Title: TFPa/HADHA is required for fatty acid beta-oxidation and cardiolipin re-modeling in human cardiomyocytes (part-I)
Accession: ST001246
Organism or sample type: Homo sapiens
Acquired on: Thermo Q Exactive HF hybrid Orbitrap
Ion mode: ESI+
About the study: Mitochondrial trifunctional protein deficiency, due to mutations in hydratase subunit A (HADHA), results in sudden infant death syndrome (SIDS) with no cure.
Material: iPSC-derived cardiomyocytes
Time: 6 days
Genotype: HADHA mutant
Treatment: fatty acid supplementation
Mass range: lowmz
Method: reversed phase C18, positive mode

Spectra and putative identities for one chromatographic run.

add_spectrum(Spectrum=1, PrecursorMz=171.1491, PrecursorCharge="1+", RetentionTimeS=2, CollisionEnergy=30, mz_array=np.array([72.044, 83.086, 89.071, 89.898, 171.149]), intensity_array=np.array([31, 7, 50, 2, 100]), annotation=["C3H6NO+ (C6H13N lost)", "C6H11+ (C3H8N2O lost)", "C3H9N2O+ (C6H10 lost)", "", "precursor"])
Annotation: Ion C9H19N2O+, likely [M+H]+ of C9H18N2O; structure open.
Chance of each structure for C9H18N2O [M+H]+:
3-Cyclohexyl-1,1-dimethylurea, CN(C)C(=O)NC1CCCCC1 (23%)
none of these (77%)

add_spectrum(Spectrum=2, PrecursorMz=166.0974, PrecursorCharge="1+", RetentionTimeS=3, CollisionEnergy=30, mz_array=np.array([124.087, 125.070, 166.098]), intensity_array=np.array([100, 9, 44]), annotation=["C6H10N3+ (C2H2O lost)", "C6H9N2O+ (C2H3N lost)", "precursor"])
Annotation: Ion C8H12N3O+, likely [M+H]+ of C8H11N3O; structure open. Class: Organonitrogen compounds.
Chance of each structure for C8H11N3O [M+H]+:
N-(2,5-dimethylpyrimidin-4-yl)acetamide, CC(=O)Nc1nc(C)ncc1C (in silico) (8%)
N-(2,6-dimethylpyrimidin-4-yl)acetamide, CC(=O)Nc1cc(C)nc(C)n1 (in silico) (6%)
N-(4,6-dimethylpyrimidin-2-yl)acetamide, CC(=O)Nc1nc(C)cc(C)n1 (6%)
none of these (80%)

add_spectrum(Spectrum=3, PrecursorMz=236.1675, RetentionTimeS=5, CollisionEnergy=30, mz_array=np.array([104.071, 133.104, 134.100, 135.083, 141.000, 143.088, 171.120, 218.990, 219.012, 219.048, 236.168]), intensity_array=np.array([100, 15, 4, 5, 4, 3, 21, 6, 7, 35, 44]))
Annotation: Not annotated.

add_spectrum(Spectrum=4, PrecursorMz=196.1696, PrecursorCharge="1+", RetentionTimeS=8, CollisionEnergy=30, mz_array=np.array([81.070, 84.045, 95.086, 196.170]), intensity_array=np.array([1, 1, 1, 100]), annotation=["C6H9+", "C4H6NO+", "C7H11+", "precursor"])
Annotation: The ion is C12H22NO+.

add_spectrum(Spectrum=5, PrecursorMz=129.1022, PrecursorCharge="1+", RetentionTimeS=8, CollisionEnergy=30, mz_array=np.array([86.964, 111.091, 112.099, 129.102]), intensity_array=np.array([4, 23, 5, 100]), annotation=["", "C6H11N2+ (H2O lost)", "", "precursor"])
Annotation: The ion is C6H13N2O+.

add_spectrum(Spectrum=6, PrecursorMz=124.0869, PrecursorCharge="1+", RetentionTimeS=15, CollisionEnergy=30, mz_array=np.array([79.102, 83.060, 107.061, 124.087]), intensity_array=np.array([1, 10, 1, 100]), annotation=["", "C4H7N2+ (C2H3N lost)", "C6H7N2+ (NH3 lost)", "precursor"])
Annotation: The ion is C6H10N3+.

add_spectrum(Spectrum=7, PrecursorMz=162.1124, PrecursorCharge="1+", RetentionTimeS=23, CollisionEnergy=30, mz_array=np.array([85.028, 102.091, 103.039, 162.112]), intensity_array=np.array([3, 4, 17, 100]), annotation=["C4H5O2+ (C3H11NO lost)", "C5H12NO+ (C2H4O2 lost)", "C4H7O3+ (C3H9N lost)", "precursor"])
Annotation: The ion is C7H16NO3+. Class: Organonitrogen compounds.

add_spectrum(Spectrum=8, PrecursorMz=204.1230, PrecursorCharge="1+", RetentionTimeS=23, CollisionEnergy=30, mz_array=np.array([85.028, 144.102, 145.049, 204.123]), intensity_array=np.array([100, 4, 21, 69]), annotation=["C4H5O2+", "", "C6H9O4+ (C3H9N lost)", "precursor"])
Annotation: The ion is C9H18NO4+. Class: Carboxylic acids and derivatives.

add_spectrum(Spectrum=9, PrecursorMz=192.1594, PrecursorCharge="1+", RetentionTimeS=23, CollisionEnergy=30, mz_array=np.array([98.096, 114.091, 116.107, 156.138, 174.149, 192.159]), intensity_array=np.array([16, 2, 7, 15, 65, 100]), annotation=["C6H12N+ (C3H10O3 lost)", "C6H12NO+ (C3H10O2 lost)", "C6H14NO+ (C3H8O2 lost)", "C9H18NO+ (2 H2O lost)", "C9H20NO2+ (H2O lost)", "precursor"])
Annotation: C9H21NO3, seen as [M+H]+. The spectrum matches Triisopropanolamine, CC(O)CN(CC(C)O)CC(C)O (MSI level 2).

add_spectrum(Spectrum=10, PrecursorMz=166.0862, PrecursorCharge="1+", RetentionTimeS=25, CollisionEnergy=30, mz_array=np.array([103.054, 120.081, 124.087, 131.049, 166.086]), intensity_array=np.array([3, 100, 12, 3, 5]), annotation=["C8H7+ (CH5NO2 lost)", "C8H10N+ (CH2O2 lost)", "", "C9H7O+ (H2O + NH3 lost)", "precursor"])
Annotation: [M+H]+, C9H11NO2, NC(Cc1ccccc1)C(=O)O, Phenylalanine [level 2]. Belongs to Organic acids and derivatives / Carboxylic acids and derivatives.

add_spectrum(Spectrum=11, PrecursorMz=324.2168, PrecursorCharge="1+", RetentionTimeS=26, CollisionEnergy=30, mz_array=np.array([76.039, 79.054, 81.070, 83.086, 91.054, 93.070, 95.086, 97.101, 105.070, 107.085, 109.101, 111.081, 119.086, 121.101, 123.080, 125.096, 131.086, 133.101, 135.117, 137.096, 147.117, 149.023, 151.112, 182.119, 189.112, 193.159, 203.127, 203.180, 213.164, 221.191, 231.174, 249.185, 267.196, 278.212, 306.206, 324.217]), intensity_array=np.array([70, 16, 24, 23, 10, 22, 25, 19, 6, 21, 14, 16, 18, 23, 41, 32, 6, 18, 11, 20, 19, 40, 15, 12, 19, 6, 6, 11, 18, 12, 26, 100, 18, 19, 17, 83]), annotation=["C2H6NO2+", "C6H7+", "C6H9+", "C6H11+", "C7H7+", "C7H9+", "C7H11+", "C7H13+", "C8H9+", "C8H11+", "C8H13+", "C7H11O+", "C9H11+", "C9H13+", "C8H11O+", "C8H13O+", "C10H11+", "C10H13+", "C10H15+", "C9H13O+", "C11H15+", "C8H5O3+", "C10H15O+", "", "C9H17O4+", "C13H21O+", "", "C15H23+", "C16H21+", "", "C16H23O+ (C2H7NO3 lost)", "C16H25O2+ (C2H5NO2 lost)", "C16H27O3+ (C2H3NO lost)", "C17H28NO2+ (CH2O2 lost)", "C18H28NO3+ (H2O lost)", "precursor"])
Annotation: The ion is C18H30NO4+. Class: Carboxylic acids and derivatives.

add_spectrum(Spectrum=12, PrecursorMz=362.2535, PrecursorCharge="1+", RetentionTimeS=26, CollisionEnergy=30, mz_array=np.array([76.039, 79.054, 81.070, 83.085, 93.070, 95.086, 97.101, 105.070, 107.086, 109.101, 111.080, 119.085, 121.101, 123.117, 125.096, 131.086, 133.101, 135.117, 137.096, 139.112, 145.101, 147.117, 149.133, 151.112, 159.117, 173.132, 203.128, 205.195, 214.144, 215.180, 233.190, 251.200, 269.211, 280.227, 308.222, 326.232]), intensity_array=np.array([94, 5, 41, 9, 13, 55, 7, 4, 12, 50, 5, 7, 21, 19, 8, 6, 11, 19, 5, 5, 9, 7, 12, 4, 10, 6, 4, 5, 5, 27, 44, 100, 10, 26, 48, 94]), annotation=["C2H6NO2+", "C6H7+", "C6H9+", "C6H11+", "C7H9+", "C7H11+", "C7H13+", "", "C8H11+", "C8H13+", "C7H11O+", "C9H11+", "C9H13+", "C9H15+", "C8H13O+", "C10H11+", "C10H13+", "C10H15+", "C9H13O+", "C9H15O+", "C11H13+", "C11H15+", "C11H17+", "C10H15O+", "C12H15+", "C13H17+", "", "C15H25+", "C11H20NO3+", "C16H23+", "C16H25O+", "C16H27O2+", "C16H29O3+ (C2H7NO3 lost)", "C17H30NO2+ (CH6O4 lost)", "C18H30NO3+ (3 H2O lost)", "C18H32NO4+ (2 H2O lost)"])
Annotation: The ion is C18H36NO6+. Class: Carboxylic acids and derivatives.

add_spectrum(Spectrum=13, PrecursorMz=340.2115, PrecursorCharge="1+", RetentionTimeS=26, CollisionEnergy=30, mz_array=np.array([76.039, 81.070, 93.070, 95.086, 97.065, 97.101, 99.080, 107.086, 109.101, 119.085, 123.080, 125.096, 131.085, 135.080, 145.101, 147.117, 149.096, 151.075, 168.102, 173.132, 182.118, 187.148, 189.112, 191.143, 198.112, 201.164, 211.149, 226.107, 228.123, 229.159, 247.169, 265.179, 266.174, 294.206, 322.201, 340.210]), intensity_array=np.array([28, 8, 15, 34, 6, 6, 6, 8, 6, 7, 14, 8, 7, 7, 7, 5, 6, 16, 8, 17, 8, 8, 15, 13, 11, 6, 6, 9, 8, 15, 75, 34, 8, 7, 36, 100]), annotation=["C2H6NO2+", "C6H9+", "C7H9+", "C7H11+", "C6H9O+", "C7H13+", "C6H11O+", "C8H11+", "C8H13+", "C9H11+", "C8H11O+", "C8H13O+", "C10H11+", "C9H11O+", "C11H13+", "C11H15+", "C10H13O+", "C9H11O2+", "C9H14NO2+", "C13H17+", "C10H16NO2+", "C14H19+", "C9H17O4+", "C13H19O+", "C10H16NO3+", "C15H21+", "C16H19+", "C11H16NO4+", "C11H18NO4+", "C16H21O+", "C16H23O2+ (C2H7NO3 lost)", "C16H25O3+ (C2H5NO2 lost)", "C15H24NO3+ (C3H6O2 lost)", "C17H28NO3+ (CH2O2 lost)", "C18H28NO4+ (H2O lost)", "precursor"])
Annotation: The ion is C18H30NO5+.

add_spectrum(Spectrum=14, PrecursorMz=384.2354, PrecursorCharge="1+", RetentionTimeS=27, CollisionEnergy=30, mz_array=np.array([96.054, 96.062, 309.204, 327.215, 366.224, 384.235]), intensity_array=np.array([1, 1, 4, 1, 1, 100]), annotation=["", "", "C16H30NaO4+ (C2H5NO2 lost)", "", "", "precursor"])
Annotation: Ion C18H35NNaO6+, likely [M+Na]+ of C18H35NO6; structure open. Class: Carboxylic acids and derivatives. This ion alone may not settle the call.

add_spectrum(Spectrum=15, PrecursorMz=382.2198, PrecursorCharge="1+", RetentionTimeS=27, CollisionEnergy=30, mz_array=np.array([307.188, 325.199, 364.209, 382.220]), intensity_array=np.array([5, 1, 6, 100]), annotation=["C16H28NaO4+ (C2H5NO2 lost)", "C16H30NaO5+ (C2H3NO lost)", "C18H31NNaO5+ (H2O lost)", "precursor"])
Annotation: The ion is C18H33NNaO6+.

add_spectrum(Spectrum=16, PrecursorMz=318.2273, PrecursorCharge="1+", RetentionTimeS=27, CollisionEnergy=30, mz_array=np.array([76.039, 79.055, 81.070, 83.086, 85.065, 95.086, 97.101, 99.080, 107.086, 109.101, 111.081, 123.117, 133.101, 147.117, 151.112, 184.844, 189.163, 199.133, 207.175, 243.194, 247.170, 265.181, 282.206, 283.190, 300.217, 318.229]), intensity_array=np.array([100, 5, 23, 17, 9, 28, 6, 5, 6, 26, 4, 22, 8, 7, 6, 5, 46, 26, 29, 7, 21, 7, 48, 7, 15, 6]), annotation=["C2H6NO2+", "C6H7+", "C6H9+", "C6H11+", "C5H9O+", "C7H11+", "C7H13+", "C6H11O+", "C8H11+", "C8H13+", "C7H11O+", "C9H15+", "C10H13+", "C11H15+", "C10H15O+", "", "C14H21+", "C11H19O3+", "C14H23O+", "", "C16H23O2+ (H9NO3 lost)", "C16H25O3+ (2 H2O + NH3 lost)", "C16H28NO3+ (2 H2O lost)", "C16H27O4+ (H2O + NH3 lost)", "C16H30NO4+ (H2O lost)", "precursor"])
Annotation: Ion C16H32NO5+, likely [M+H]+ of C16H31NO5; structure open. Class: Carboxylic acids and derivatives.

add_spectrum(Spectrum=17, PrecursorMz=172.1331, PrecursorCharge="1+", RetentionTimeS=27, CollisionEnergy=30, mz_array=np.array([81.070, 83.085, 95.086, 109.101, 119.086, 137.096, 155.107, 172.133]), intensity_array=np.array([4, 5, 6, 100, 6, 6, 10, 7]), annotation=["C6H9+ (C3H9NO2 lost)", "C6H11+ (C3H7NO2 lost)", "C7H11+ (C2H7NO2 lost)", "C8H13+ (CH5NO2 lost)", "C9H11+ (2 H2O + NH3 lost)", "C9H13O+ (H2O + NH3 lost)", "C9H15O2+ (NH3 lost)", "precursor"])
Annotation: Ion C9H18NO2+, likely [M+NH4]+ of C9H14O2; structure open.

add_spectrum(Spectrum=18, PrecursorMz=130.1590, PrecursorCharge="1+", RetentionTimeS=28, CollisionEnergy=30, mz_array=np.array([74.096, 84.044, 84.081, 86.096, 88.112, 130.159]), intensity_array=np.array([12, 3, 1, 1, 46, 100]), annotation=["C4H12N+ (C4H8 lost)", "", "", "", "C5H14N+ (C3H6 lost)", "precursor"])
Annotation: The ion is C8H20N+. Class: Organonitrogen compounds.
